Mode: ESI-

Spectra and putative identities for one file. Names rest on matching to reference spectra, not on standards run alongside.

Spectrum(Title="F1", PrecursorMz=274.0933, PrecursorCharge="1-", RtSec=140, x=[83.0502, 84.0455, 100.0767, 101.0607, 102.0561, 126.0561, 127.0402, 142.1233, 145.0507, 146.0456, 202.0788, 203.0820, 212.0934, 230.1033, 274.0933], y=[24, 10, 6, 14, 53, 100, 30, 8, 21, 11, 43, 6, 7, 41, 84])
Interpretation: C11H16NO7-; most likely C11H17NO7 as [M-H]-. No structure assigned. Likely class: Carboxylic acids and derivatives.
Fragment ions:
- 274.0933 C11H16NO7- (precursor)
- 230.1033 C10H16NO5- loss of CO2
- 212.0934 C10H14NO4- loss of CH2O3
- 146.0456 C5H8NO4- loss of C6H8O3
- 145.0507 C6H9O4- loss of C5H7NO3
- 142.1233 C8H16NO- loss of C3O6
- 127.0402 C6H7O3- loss of C5H9NO4
- 126.0561 C6H8NO2- loss of C5H8O5
- 102.0561 C4H8NO2- loss of C7H8O5
- 101.0607 C5H9O2- loss of C6H7NO5
- 100.0767 C5H10NO- loss of C6H6O6
- 84.0455 C4H6NO- loss of C7H10O6
- 83.0502 C5H7O- loss of C6H9NO6
Possible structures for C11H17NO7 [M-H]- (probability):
- 0.11 2-[[(4R)-4-carboxypentanoyl]amino]pentanedioic acid, CC(CCC(=O)NC(CCC(=O)O)C(=O)O)C(=O)O
- 0.06 2-(5-carboxypentanoylamino)pentanedioic acid, O=C(O)CCCCC(=O)NC(CCC(=O)O)C(=O)O (in silico)
- 0.03 CC(CCC(=O)O)C(=O)NC(CCC(=O)O)C(=O)O (in silico)
- 0.03 CC(CC(=O)O)CC(=O)NC(CCC(=O)O)C(=O)O (in silico)
- 0.77 not listed

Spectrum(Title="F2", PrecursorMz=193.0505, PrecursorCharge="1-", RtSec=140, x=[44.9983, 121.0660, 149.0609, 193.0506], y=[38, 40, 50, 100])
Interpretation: C10H9O4-; most likely C10H10O4 as [M-H]-. No structure assigned.
Fragment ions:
- 193.0506 C10H9O4- (precursor)
- 149.0609 C9H9O2- loss of CO2
- 121.0660 C8H9O- loss of C2O3
- 44.9983 CHO2- loss of C9H8O2

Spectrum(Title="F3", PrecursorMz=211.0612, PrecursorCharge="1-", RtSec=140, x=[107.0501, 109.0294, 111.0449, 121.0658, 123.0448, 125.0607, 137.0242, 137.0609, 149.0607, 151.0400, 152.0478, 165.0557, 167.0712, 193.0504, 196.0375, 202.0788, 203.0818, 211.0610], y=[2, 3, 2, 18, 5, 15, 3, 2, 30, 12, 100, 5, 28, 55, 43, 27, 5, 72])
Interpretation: Ion formula C10H11O5-; adduct and structure open.
Fragment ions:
- 211.0610 C10H11O5- (precursor)
- 196.0375 C9H8O5-•
- 193.0504 C10H9O4- loss of H2O
- 167.0712 C9H11O3- loss of CO2
- 165.0557 C9H9O3- loss of CH2O2
- 152.0478 C8H8O3-•
- 151.0400 C8H7O3- loss of C2H4O2
- 149.0607 C9H9O2- loss of CH2O3
- 125.0607 C7H9O2- loss of C3H2O3
- 123.0448 C7H7O2- loss of C3H4O3
- 121.0658 C8H9O- loss of C2H2O4

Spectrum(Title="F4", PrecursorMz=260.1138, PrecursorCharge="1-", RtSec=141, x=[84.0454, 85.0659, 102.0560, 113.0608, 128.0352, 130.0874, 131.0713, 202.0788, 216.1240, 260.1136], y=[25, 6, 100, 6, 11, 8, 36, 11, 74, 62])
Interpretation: Ion formula C11H18NO6-; adduct and structure open.
Fragment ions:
- 260.1136 C11H18NO6- (precursor)
- 216.1240 C10H18NO4- loss of CO2
- 131.0713 C6H11O3- loss of C5H7NO3
- 130.0874 C6H12NO2- loss of C5H6O4
- 128.0352 C5H6NO3- loss of C6H12O3
- 113.0608 C6H9O2- loss of C5H9NO4
- 102.0560 C4H8NO2- loss of C7H10O4
- 85.0659 C5H9O- loss of C6H9NO5
- 84.0454 C4H6NO- loss of C7H12O5

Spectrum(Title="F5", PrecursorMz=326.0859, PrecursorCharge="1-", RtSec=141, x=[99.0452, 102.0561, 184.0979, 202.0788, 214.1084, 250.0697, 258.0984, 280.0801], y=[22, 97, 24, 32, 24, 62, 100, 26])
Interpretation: Ion formula C12H17NNaO8-; adduct and structure open. Another ion of the same compound would help confirm this.
Fragment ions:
- 280.0801 C11H15NNaO6- loss of CH2O2
- 258.0984 C11H16NO6- loss of CHNaO2
- 250.0697 C10H13NNaO5- loss of C2H4O3
- 214.1084 C10H16NO4- loss of C2HNaO4
- 184.0979 C9H14NO3- loss of C3H3NaO5
- 102.0561 C4H8NO2-
- 99.0452 C5H7O2-

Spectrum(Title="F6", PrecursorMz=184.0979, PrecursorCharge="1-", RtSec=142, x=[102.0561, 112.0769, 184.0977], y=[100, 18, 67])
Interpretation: C9H14NO3-; most likely C9H15NO3 as [M-H]-. No structure assigned. Likely class: Carboxylic acids and derivatives.
Fragment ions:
- 184.0977 C9H14NO3- (precursor)
- 112.0769 C6H10NO- loss of C3H4O2
- 102.0561 C4H8NO2- loss of C5H6O

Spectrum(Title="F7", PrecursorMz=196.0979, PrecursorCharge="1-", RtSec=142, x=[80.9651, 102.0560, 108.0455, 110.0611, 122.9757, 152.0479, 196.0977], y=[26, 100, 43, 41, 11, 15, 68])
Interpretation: C10H14NO3-; most likely C10H15NO3 as [M-H]-. No structure assigned.
Fragment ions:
- 196.0977 C10H14NO3- (precursor)
- 152.0479 C8H8O3-•
- 110.0611 C6H8NO- loss of C4H6O2
- 108.0455 C6H6NO- loss of C4H8O2
- 102.0560 C4H8NO2- loss of C6H6O
Possible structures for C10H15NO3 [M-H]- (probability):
- 0.24 4-[[(2E,4E)-hexa-2,4-dienoyl]amino]butanoic acid, CC=CC=CC(=O)NCCCC(=O)O
- 0.06 3-(hexa-2,4-dienoylamino)-2-methylpropanoic acid, CC=CC=CC(=O)NCC(C)C(=O)O
- 0.04 4-(cyclopent-3-ene-1-carbonylamino)butanoic acid, O=C(O)CCCNC(=O)C1CC=CC1
- 0.66 not listed

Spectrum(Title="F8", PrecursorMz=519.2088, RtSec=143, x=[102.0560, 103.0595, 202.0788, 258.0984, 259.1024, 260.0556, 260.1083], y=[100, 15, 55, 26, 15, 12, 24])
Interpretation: No annotation.

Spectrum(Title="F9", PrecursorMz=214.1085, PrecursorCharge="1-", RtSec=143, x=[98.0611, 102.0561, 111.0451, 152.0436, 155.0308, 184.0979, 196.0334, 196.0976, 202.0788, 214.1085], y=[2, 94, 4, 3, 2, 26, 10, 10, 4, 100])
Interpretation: Ion formula C10H16NO4-; adduct and structure open. Co-elutes with F5, which gives this ion as a fragment: possibly formed in the source.
Fragment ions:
- 214.1085 C10H16NO4- (precursor)
- 196.0976 C10H14NO3- loss of H2O
- 184.0979 C9H14NO3- loss of CH2O
- 111.0451 C6H7O2- loss of C4H9NO2
- 102.0561 C4H8NO2- loss of C6H8O2

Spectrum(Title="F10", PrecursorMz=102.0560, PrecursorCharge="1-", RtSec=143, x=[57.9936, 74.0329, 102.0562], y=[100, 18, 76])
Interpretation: Ion formula C4H8NO2-; adduct and structure open. May be an in-source fragment.
Fragment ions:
- 102.0562 C4H8NO2- (precursor)
- 57.9936 CNO2- loss of C3H8

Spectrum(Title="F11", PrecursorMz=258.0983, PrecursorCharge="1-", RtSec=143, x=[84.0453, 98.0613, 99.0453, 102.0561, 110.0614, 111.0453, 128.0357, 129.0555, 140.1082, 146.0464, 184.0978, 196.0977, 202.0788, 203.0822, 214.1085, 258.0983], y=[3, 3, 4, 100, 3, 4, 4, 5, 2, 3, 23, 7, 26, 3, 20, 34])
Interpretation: Ion formula C11H16NO6-; adduct and structure open. Likely class: Carboxylic acids and derivatives. May be an in-source fragment of F5.
Fragment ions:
- 258.0983 C11H16NO6- (precursor)
- 214.1085 C10H16NO4- loss of CO2
- 196.0977 C10H14NO3- loss of CH2O3
- 184.0978 C9H14NO3- loss of C2H2O3
- 129.0555 C6H9O3- loss of C5H7NO3
- 102.0561 C4H8NO2- loss of C7H8O4

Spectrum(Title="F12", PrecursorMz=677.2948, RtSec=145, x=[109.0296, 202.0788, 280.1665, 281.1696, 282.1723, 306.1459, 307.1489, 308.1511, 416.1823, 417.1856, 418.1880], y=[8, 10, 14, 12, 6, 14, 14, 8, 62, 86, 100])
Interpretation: Not annotated.

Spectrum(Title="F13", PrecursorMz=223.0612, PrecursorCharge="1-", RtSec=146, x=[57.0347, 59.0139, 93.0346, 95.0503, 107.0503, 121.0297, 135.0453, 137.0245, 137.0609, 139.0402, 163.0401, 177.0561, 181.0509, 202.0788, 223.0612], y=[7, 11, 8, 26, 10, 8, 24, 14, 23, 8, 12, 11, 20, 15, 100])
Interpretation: Ion formula C11H11O5-; adduct and structure open.
Fragment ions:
- 223.0612 C11H11O5- (precursor)
- 181.0509 C9H9O4- loss of C2H2O
- 177.0561 C10H9O3- loss of CH2O2
- 163.0401 C9H7O3- loss of C2H4O2
- 139.0402 C7H7O3- loss of C4H4O2
- 137.0609 C8H9O2- loss of C3H2O3
- 137.0245 C7H5O3- loss of C4H6O2
- 135.0453 C8H7O2- loss of C3H4O3
- 121.0297 C7H5O2- loss of C4H6O3
- 107.0503 C7H7O- loss of C4H4O4
- 95.0503 C6H7O- loss of C5H4O4
- 93.0346 C6H5O- loss of C5H6O4
- 59.0139 C2H3O2- loss of C9H8O3
- 57.0347 C3H5O- loss of C8H6O4

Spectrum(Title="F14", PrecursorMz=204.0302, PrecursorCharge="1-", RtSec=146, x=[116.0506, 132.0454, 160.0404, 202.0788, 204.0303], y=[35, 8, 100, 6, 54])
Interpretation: C10H6NO4-; most likely C10H7NO4 as [M-H]-. No structure assigned. Likely class: Quinolines and derivatives.
Fragment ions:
- 204.0303 C10H6NO4- (precursor)
- 160.0404 C9H6NO2- loss of CO2
- 132.0454 C8H6NO- loss of C2O3
- 116.0506 C8H6N- loss of C2O4

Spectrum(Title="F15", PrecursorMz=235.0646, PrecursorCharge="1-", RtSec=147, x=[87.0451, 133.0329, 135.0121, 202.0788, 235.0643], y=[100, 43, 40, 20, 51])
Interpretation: C9H15O5S-; most likely C9H16O5S as [M-H]-. No structure assigned.
Fragment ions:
- 235.0643 C9H15O5S- (precursor)
- 135.0121 C4H7O3S- loss of C5H8O2
- 133.0329 C5H9O2S- loss of C4H6O3
- 87.0451 C4H7O2- loss of C5H8O3S

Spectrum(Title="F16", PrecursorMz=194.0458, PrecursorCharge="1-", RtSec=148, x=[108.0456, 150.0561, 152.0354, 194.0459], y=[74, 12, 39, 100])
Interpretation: C9H8NO4-; most likely C9H9NO4 as [M-H]-. No structure assigned. Likely class: Benzene and substituted derivatives.
Fragment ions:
- 194.0459 C9H8NO4- (precursor)
- 152.0354 C7H6NO3- loss of C2H2O
- 150.0561 C8H8NO2- loss of CO2
- 108.0456 C6H6NO- loss of C3H2O3
Possible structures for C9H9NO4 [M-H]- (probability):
- 0.10 4-acetamido-3-hydroxybenzoic acid, CC(=O)Nc1ccc(C(=O)O)cc1O
- 0.04 3-Acetamido-4-hydroxybenzoic acid, CC(=O)Nc1cc(C(=O)O)ccc1O
- 0.86 not listed

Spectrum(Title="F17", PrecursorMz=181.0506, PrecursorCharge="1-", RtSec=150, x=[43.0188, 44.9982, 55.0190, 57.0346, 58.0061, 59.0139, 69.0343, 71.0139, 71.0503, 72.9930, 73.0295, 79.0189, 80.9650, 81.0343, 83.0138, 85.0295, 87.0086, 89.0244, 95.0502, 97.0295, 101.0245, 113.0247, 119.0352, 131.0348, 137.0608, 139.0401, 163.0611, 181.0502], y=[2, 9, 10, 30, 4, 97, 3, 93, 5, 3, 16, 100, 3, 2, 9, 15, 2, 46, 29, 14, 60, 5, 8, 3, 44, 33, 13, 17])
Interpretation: Ion formula C9H9O4-; adduct and structure open.
Fragment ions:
- 181.0502 C9H9O4- (precursor)
- 139.0401 C7H7O3- loss of C2H2O
- 137.0608 C8H9O2- loss of CO2
- 113.0247 C5H5O3- loss of C4H4O
- 101.0245 C4H5O3- loss of C5H4O
- 97.0295 C5H5O2- loss of C4H4O2
- 95.0502 C6H7O- loss of C3H2O3
- 89.0244 C3H5O3- loss of C6H4O
- 85.0295 C4H5O2- loss of C5H4O2
- 83.0138 C4H3O2- loss of C5H6O2
- 79.0189 C5H3O- loss of C4H6O3
- 73.0295 C3H5O2- loss of C6H4O2
- 71.0139 C3H3O2- loss of C6H6O2
- 59.0139 C2H3O2- loss of C7H6O2
- 57.0346 C3H5O- loss of C6H4O3
- 55.0190 C3H3O- loss of C6H6O3
- 44.9982 CHO2- loss of C8H8O2

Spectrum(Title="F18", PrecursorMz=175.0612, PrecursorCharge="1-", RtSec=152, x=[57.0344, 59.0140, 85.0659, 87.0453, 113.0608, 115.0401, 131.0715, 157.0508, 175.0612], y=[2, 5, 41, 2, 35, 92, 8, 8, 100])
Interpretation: [M-H]-, C7H12O5, CC(C)C(O)(CC(=O)O)C(=O)O, 2-Isopropylmalic acid [level 2].
Fragment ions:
- 175.0612 C7H11O5- (precursor)
- 157.0508 C7H9O4- loss of H2O
- 131.0715 C6H11O3- loss of CO2
- 115.0401 C5H7O3- (piece *C(O)(C(=O)O)C(C)C)
- 113.0608 C6H9O2- loss of CH2O3
- 85.0659 C5H9O- loss of C2H2O4
- 59.0140 C2H3O2- acetate or sugar cross-ring ion
